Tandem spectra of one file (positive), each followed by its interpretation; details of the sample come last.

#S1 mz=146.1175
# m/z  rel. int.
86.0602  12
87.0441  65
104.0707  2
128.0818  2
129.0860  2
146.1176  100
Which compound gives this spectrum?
The ion is C7H16NO2+. (p = 1.00). Observed at 0.3 min.
Fragment ions: 86.0602 = C4H8NO+ (loss of C3H8O); 87.0441 = C4H7O2+ (loss of C3H9N); 146.1176 = C7H16NO2+ precursor

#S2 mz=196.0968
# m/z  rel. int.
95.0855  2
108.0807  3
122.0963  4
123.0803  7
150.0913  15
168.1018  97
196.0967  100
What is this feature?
Likely formula C10H13NO3 ([M+H]+, ion C10H14NO3+). (p = 0.80). Observed at 0.6 min.
Fragment ions: 123.0803 = C8H11O+ (loss of C2H3NO2); 150.0913 = C9H12NO+ (loss of CH2O2); 168.1018 = C9H14NO2+ (loss of CO); 196.0967 = C10H14NO3+ precursor

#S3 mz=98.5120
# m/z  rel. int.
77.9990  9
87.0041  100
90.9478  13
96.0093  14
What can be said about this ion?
Not annotated. Observed at 0.6 min.

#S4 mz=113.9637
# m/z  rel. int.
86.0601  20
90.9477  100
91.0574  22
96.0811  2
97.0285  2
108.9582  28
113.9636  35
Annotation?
Not annotated. Observed at 1.5 min.

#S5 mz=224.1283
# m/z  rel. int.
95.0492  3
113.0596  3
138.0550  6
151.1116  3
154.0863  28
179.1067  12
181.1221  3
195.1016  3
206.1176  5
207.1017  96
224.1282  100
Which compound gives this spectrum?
The ion is C12H18NO3+. (p = 0.97). Observed at 1.8 min.
Fragment ions: 138.0550 = C7H8NO2+ (loss of C5H10O); 154.0863 = C8H12NO2+ (loss of C4H6O); 179.1067 = C11H15O2+ (loss of CH3NO); 206.1176 = C12H16NO2+ (loss of H2O); 207.1017 = C12H15O3+ (loss of NH3); 224.1282 = C12H18NO3+ precursor

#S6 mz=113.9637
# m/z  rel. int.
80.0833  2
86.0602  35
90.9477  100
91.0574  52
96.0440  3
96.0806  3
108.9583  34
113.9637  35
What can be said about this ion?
Not annotated. Observed at 1.8 min.

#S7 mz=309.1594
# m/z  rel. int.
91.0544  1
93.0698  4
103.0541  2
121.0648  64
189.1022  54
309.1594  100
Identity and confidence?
Likely formula C19H20N2O2 ([M+H]+, ion C19H21N2O2+). (p = 0.83). Observed at 1.9 min.
Fragment ions: 93.0698 = C7H9+; 121.0648 = C8H9O+; 189.1022 = C11H13N2O+; 309.1594 = C19H21N2O2+ precursor

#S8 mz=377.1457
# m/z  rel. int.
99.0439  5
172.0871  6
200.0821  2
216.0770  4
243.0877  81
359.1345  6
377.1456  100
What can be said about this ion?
Riboflavin, C17H20N4O6, [M+H]+, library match (level 2). SMILES Cc1cc2nc3c(=O)[nH]c(=O)nc-3n(CC(O)C(O)C(O)CO)c2cc1C. Observed at 1.9 min.
Fragment ions: 99.0439 = C5H7O2+; 172.0871 = C10H10N3+; 200.0821 = C11H10N3O+; 216.0770 = C11H10N3O2+; 243.0877 = C12H11N4O2+ (piece *n1c2nc(=O)[nH]c(=O)c-2nc2cc(C)c(C)cc21); 359.1345 = C17H19N4O5+ (loss of H2O); 377.1456 = C17H21N4O6+ precursor

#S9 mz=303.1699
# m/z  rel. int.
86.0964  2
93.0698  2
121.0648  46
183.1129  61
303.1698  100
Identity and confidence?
Likely formula C17H22N2O3 ([M+H]+, ion C17H23N2O3+). (p = 0.75). Observed at 2.1 min.
Fragment ions: 121.0648 = C8H9O+; 183.1129 = C9H15N2O2+; 303.1698 = C17H23N2O3+ precursor

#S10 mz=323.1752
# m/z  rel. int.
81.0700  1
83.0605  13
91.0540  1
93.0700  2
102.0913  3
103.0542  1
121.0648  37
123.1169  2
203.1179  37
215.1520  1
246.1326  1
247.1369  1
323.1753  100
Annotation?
The ion is C20H23N2O2+. (p = 1.00). Observed at 2.2 min.
Candidates for C20H23N2O2 [M]+, with the chance of each: 13% Cc1n(CCc2ccc(O)cc2)cc[n+]1CCc1ccc(O)cc1 (in silico); 87% something else
Fragment ions: 83.0605 = C4H7N2+; 93.0700 = C7H9+; 102.0913 = C5H12NO+; 121.0648 = C8H9O+; 123.1169 = C9H15+; 203.1179 = C12H15N2O+; 323.1753 = C20H23N2O2+ precursor

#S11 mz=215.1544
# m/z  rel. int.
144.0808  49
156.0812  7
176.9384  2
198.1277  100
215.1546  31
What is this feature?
Likely formula C14H18N2 ([M+H]+, ion C14H19N2+). (p = 0.95). Observed at 2.7 min.
Candidates for C14H18N2 [M+H]+, with the chance of each: 4% 8,16-diazatetracyclo[7.4.3.01,9.02,7]hexadeca-2,4,6-triene, c1ccc2c(c1)NC13CCCCC21CCN3; 3% 1-propan-2-yl-2,3,4,9-tetrahydro-1H-pyrido[3,4-b]indole, CC(C)C1NCCc2c1[nH]c1ccccc21; 3% CCCC1NCCc2c1[nH]c1ccccc21; 90% something else
Fragment ions: 144.0808 = C10H10N+ (loss of C4H9N); 156.0812 = C11H10N+ (loss of C3H9N); 198.1277 = C14H16N+ (loss of NH3); 215.1546 = C14H19N2+ precursor

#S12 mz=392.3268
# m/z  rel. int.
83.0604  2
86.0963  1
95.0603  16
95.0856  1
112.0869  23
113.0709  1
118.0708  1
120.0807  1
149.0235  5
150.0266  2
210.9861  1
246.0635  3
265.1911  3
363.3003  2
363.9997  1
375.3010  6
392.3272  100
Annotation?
Likely formula C23H41N3O2 ([M+H]+, ion C23H42N3O2+). Likely class: Fatty Acyls. (p = 0.76). Observed at 2.9 min.
Fragment ions: 83.0604 = C4H7N2+; 95.0603 = C5H7N2+; 95.0856 = C7H11+; 112.0869 = C5H10N3+; 265.1911 = C15H25N2O2+; 363.3003 = C22H39N2O2+ (loss of CH3N); 375.3010 = C23H39N2O2+ (loss of NH3); 392.3272 = C23H42N3O2+ precursor

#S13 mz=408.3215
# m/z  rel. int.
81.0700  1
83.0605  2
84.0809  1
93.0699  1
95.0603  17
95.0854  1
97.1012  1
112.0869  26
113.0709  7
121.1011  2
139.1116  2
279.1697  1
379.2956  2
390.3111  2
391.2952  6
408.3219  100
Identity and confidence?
Likely formula C23H41N3O3 ([M+H]+, ion C23H42N3O3+). (p = 0.82). Observed at 3.1 min.
Candidates for C23H41N3O3 [M+H]+, with the chance of each: 11% O=C(O)CCCCCCCCCCCCCCCCC(=O)NCCc1cnc[nH]1 (in silico); 9% CCCCCCCCCCCCCCCCC(=O)NC(Cc1ncc[nH]1)C(=O)O; 3% 2-(heptadecanoylamino)-3-(1H-imidazol-5-yl)propanoic acid, CCCCCCCCCCCCCCCCC(=O)NC(Cc1cnc[nH]1)C(=O)O (in silico); 77% something else
Fragment ions: 81.0700 = C6H9+; 83.0605 = C4H7N2+; 95.0603 = C5H7N2+; 112.0869 = C5H10N3+; 113.0709 = C5H9N2O+; 121.1011 = C9H13+; 139.1116 = C9H15O+; 379.2956 = C22H39N2O3+ (loss of CH3N); 390.3111 = C23H40N3O2+ (loss of H2O); 391.2952 = C23H39N2O3+ (loss of NH3); 408.3219 = C23H42N3O3+ precursor

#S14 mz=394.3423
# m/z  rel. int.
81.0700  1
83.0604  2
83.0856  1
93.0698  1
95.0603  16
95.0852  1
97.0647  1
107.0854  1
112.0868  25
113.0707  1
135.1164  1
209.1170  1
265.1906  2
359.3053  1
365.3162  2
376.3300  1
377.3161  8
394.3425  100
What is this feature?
Likely formula C23H43N3O2 ([M+H]+, ion C23H44N3O2+). (p = 0.97). Observed at 3.1 min.
Fragment ions: 83.0604 = C4H7N2+; 95.0603 = C5H7N2+; 112.0868 = C5H10N3+; 113.0707 = C5H9N2O+; 265.1906 = C15H25N2O2+; 365.3162 = C22H41N2O2+ (loss of CH3N); 377.3161 = C23H41N2O2+ (loss of NH3); 394.3425 = C23H44N3O2+ precursor

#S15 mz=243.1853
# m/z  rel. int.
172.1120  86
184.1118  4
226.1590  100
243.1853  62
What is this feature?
Likely formula C16H22N2 ([M+H]+, ion C16H23N2+). (p = 0.97). Observed at 3.3 min.
Fragment ions: 172.1120 = C12H14N+ (loss of C4H9N); 184.1118 = C13H14N+ (loss of C3H9N); 226.1590 = C16H20N+ (loss of NH3); 243.1853 = C16H23N2+ precursor

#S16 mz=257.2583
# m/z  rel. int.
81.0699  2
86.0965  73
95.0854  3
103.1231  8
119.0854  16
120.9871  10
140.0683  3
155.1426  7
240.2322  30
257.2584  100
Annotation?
[M+H]+ of C15H32N2O; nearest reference CCCCCCCCCC(=O)NCCCCCN, or a close isomer. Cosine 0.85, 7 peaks. Observed at 3.4 min.
Fragment ions: 81.0699 = C6H9+; 86.0965 = C5H12N+; 95.0854 = C7H11+; 103.1231 = C5H15N2+; 155.1426 = C10H19O+; 240.2322 = C15H30NO+ (loss of NH3); 257.2584 = C15H33N2O+ precursor

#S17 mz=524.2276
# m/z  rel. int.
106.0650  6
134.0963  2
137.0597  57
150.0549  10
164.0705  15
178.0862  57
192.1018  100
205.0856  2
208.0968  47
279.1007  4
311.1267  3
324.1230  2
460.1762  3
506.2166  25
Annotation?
Best ion formula, uncertain: C29H34NO8+. (p = 0.85). Observed at 3.8 min.
Fragment ions: 106.0650 = C7H8N+; 137.0597 = C8H9O2+; 150.0549 = C8H8NO2+; 164.0705 = C9H10NO2+; 178.0862 = C10H12NO2+; 192.1018 = C11H14NO2+; 208.0968 = C11H14NO3+; 279.1007 = C18H15O3+; 506.2166 = C29H32NO7+ (loss of H2O)

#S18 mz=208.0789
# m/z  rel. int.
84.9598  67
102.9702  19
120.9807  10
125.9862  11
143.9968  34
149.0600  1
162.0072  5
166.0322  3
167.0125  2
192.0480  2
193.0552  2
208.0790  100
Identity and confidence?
Not annotated. Observed at 3.8 min.

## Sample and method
Organism: Homo sapiens
Acquired on: Q Exactive
Preparation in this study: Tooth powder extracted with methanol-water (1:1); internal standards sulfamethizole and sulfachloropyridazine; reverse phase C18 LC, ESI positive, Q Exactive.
Extract: methanol-water (1:1)
Clinical group: no disease reported
Method: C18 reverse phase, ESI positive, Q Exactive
Material: tooth powder
Study: phase2 1000 teeth
Tags: Teeth, Stains
Accession: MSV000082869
